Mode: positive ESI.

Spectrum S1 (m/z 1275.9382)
100.0397;29 "C4H6NO2+"
100.1125;98 "C6H14N+"
114.0916;32 "C6H12NO+"
128.1072;43 "C7H14NO+"
138.1278;13 "C9H16N+"
142.0863;40 "C7H12NO2+"
156.1020;56 "C8H14NO2+"
156.1383;71 "C9H18NO+"
166.1227;40 "C10H16NO+"
171.1492;44 "C9H19N2O+"
182.1176;16 "C10H16NO2+"
184.1334;14 "C10H18NO2+"
194.1178;26 "C11H16NO2+"
199.1441;97 "C10H19N2O2+"
210.1489;41 "C12H20NO2+"
212.1282;24 "C11H18NO3+"
224.1644;100 "C13H22NO2+"
241.1910;24 "C13H25N2O2+"
269.1861;16 "C14H25N2O3+"
270.1814;19 "C13H24N3O3+"
298.2124;47 "C15H28N3O3+"
322.2126;18 "C17H28N3O3+"
323.2329;34 "C18H31N2O3+"
397.2807;23
425.3123;50
675.4806;21
1184.8425;14 "C64H112N8O12+•"
1202.8481;14 "C62H112N11O12+ (loss of C4H11N)"
Annotation: The ion is C66H123N12O12+. (p = 0.91). RT 10.5 min.

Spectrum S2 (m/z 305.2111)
67.0549;20 "C5H7+"
69.0341;31 "C4H5O+"
69.0707;10 "C5H9+"
73.0655;17 "C4H9O+"
79.0549;12 "C6H7+"
80.0500;12
81.0705;30 "C6H9+"
85.0655;12 "C5H9O+"
91.0550;11 "C7H7+"
93.0705;28 "C7H9+"
95.0496;31
95.0860;16 "C7H11+"
105.0703;12 "C8H9+"
107.0861;26 "C8H11+"
109.0651;15 "C7H9O+"
109.1016;100 "C8H13+"
113.0603;14
119.0858;19 "C9H11+"
121.0650;10 "C8H9O+"
121.1014;25 "C9H13+"
123.0807;13 "C8H11O+"
123.1171;50 "C9H15+"
131.0856;10 "C10H11+"
133.1013;16 "C10H13+"
135.0805;21 "C9H11O+"
137.0598;12
151.1117;20
305.2125;14 "C19H29O3+ precursor"
Annotation: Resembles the [M+H]+ spectrum of 6-Oxocativic acid (CC1=CC(=O)C2C(C)(C)CCCC2(C)C1CCC(C)CC(=O)O, m/z 321.2424); the precursor differs by -CH4. So [M+H]+ of C19H28O3. The link is tentative. RT 10.6 min.

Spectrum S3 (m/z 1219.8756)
86.0970;15 "C5H12N+"
100.0397;30 "C4H6NO2+"
100.1125;98 "C6H14N+"
114.0917;34 "C6H12NO+"
128.1072;49 "C7H14NO+"
142.0863;40 "C7H12NO2+"
156.1020;56 "C8H14NO2+"
156.1383;75 "C9H18NO+"
166.1227;43 "C10H16NO+"
171.1492;47 "C9H19N2O+"
182.1176;15 "C10H16NO2+"
184.1332;15 "C10H18NO2+"
194.1177;33 "C11H16NO2+"
199.1442;100 "C10H19N2O2+"
210.1490;42 "C12H20NO2+"
212.1285;23 "C11H18NO3+"
223.1804;13 "C13H23N2O+"
224.1644;99 "C13H22NO2+"
241.1912;24 "C13H25N2O2+"
251.1760;14 "C14H23N2O2+"
269.1867;18 "C14H25N2O3+"
270.1815;19 "C13H24N3O3+"
298.2124;51 "C15H28N3O3+"
322.2123;18 "C17H28N3O3+"
323.2328;34 "C18H31N2O3+"
397.2784;21
425.3120;50
675.4792;22
Annotation: Likely formula C62H111N11O12 ([M+NH4]+, ion C62H115N12O12+). Likely class: Peptidomimetics. (p = 1.00). RT 10.5 min.

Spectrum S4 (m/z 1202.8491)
86.0970;14 "C5H12N+"
100.0398;29 "C4H6NO2+"
100.1125;100 "C6H14N+"
114.0917;29 "C6H12NO+"
128.1072;42 "C7H14NO+"
138.1277;11 "C9H16N+"
142.0864;31 "C7H12NO2+"
156.1020;49 "C8H14NO2+"
156.1384;73 "C9H18NO+"
166.1227;34 "C10H16NO+"
171.1493;41 "C9H19N2O+"
182.1178;15 "C10H16NO2+"
184.1333;13 "C10H18NO2+"
194.1177;23 "C11H16NO2+"
199.1442;88 "C10H19N2O2+"
210.1489;35 "C12H20NO2+"
212.1282;17 "C11H18NO3+"
224.1645;84 "C13H22NO2+"
241.1911;20 "C13H25N2O2+"
251.1754;11 "C14H23N2O2+"
269.1861;13 "C14H25N2O3+"
270.1813;17 "C13H24N3O3+"
298.2124;42 "C15H28N3O3+"
322.2128;14 "C17H28N3O3+"
323.2331;31 "C18H31N2O3+"
397.2803;17 "C19H41O8+"
425.3127;39
675.4800;12
Annotation: Likely formula C62H111N11O12 ([M+H]+, ion C62H112N11O12+). Likely class: Peptidomimetics. (p = 1.00). RT 10.5 min.

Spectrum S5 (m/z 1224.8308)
136.0875;5 "C7H10N3+"
377.2529;3
448.2909;1
450.3046;1
490.3381;3
518.3703;2
561.3734;3
575.3891;5
589.4055;2
646.4261;5
705.4642;3
731.4777;1
773.5267;2
787.5417;3
815.5724;2
832.5631;4
858.5709;3
886.6088;2
1013.7071;1
1084.7471;14 "C54H99N11NaO10+"
1112.7417;27 "C55H99N11NaO11+"
1178.8271;2 "C61H109N11NaO10+ (loss of CH2O2)"
1196.8359;6 "C61H111N11NaO11+ (loss of CO)"
1206.8201;8 "C62H109N11NaO11+ (loss of H2O)"
1224.8302;100 "C62H111N11NaO12+ precursor"
Annotation: Likely formula C62H111N11O12 ([M+Na]+, ion C62H111N11NaO12+). (p = 1.00). RT 10.5 min.

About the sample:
Mass spectrometer: Q Exactive HF
Study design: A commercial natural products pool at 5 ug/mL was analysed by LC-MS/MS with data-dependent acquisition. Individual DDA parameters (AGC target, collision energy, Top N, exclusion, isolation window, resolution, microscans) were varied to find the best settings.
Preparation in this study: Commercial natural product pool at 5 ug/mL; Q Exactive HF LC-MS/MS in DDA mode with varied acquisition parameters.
Method: DDA, dynamic exclusion on
Material: commercial natural products pool
Dose: 5 ug/mL
Data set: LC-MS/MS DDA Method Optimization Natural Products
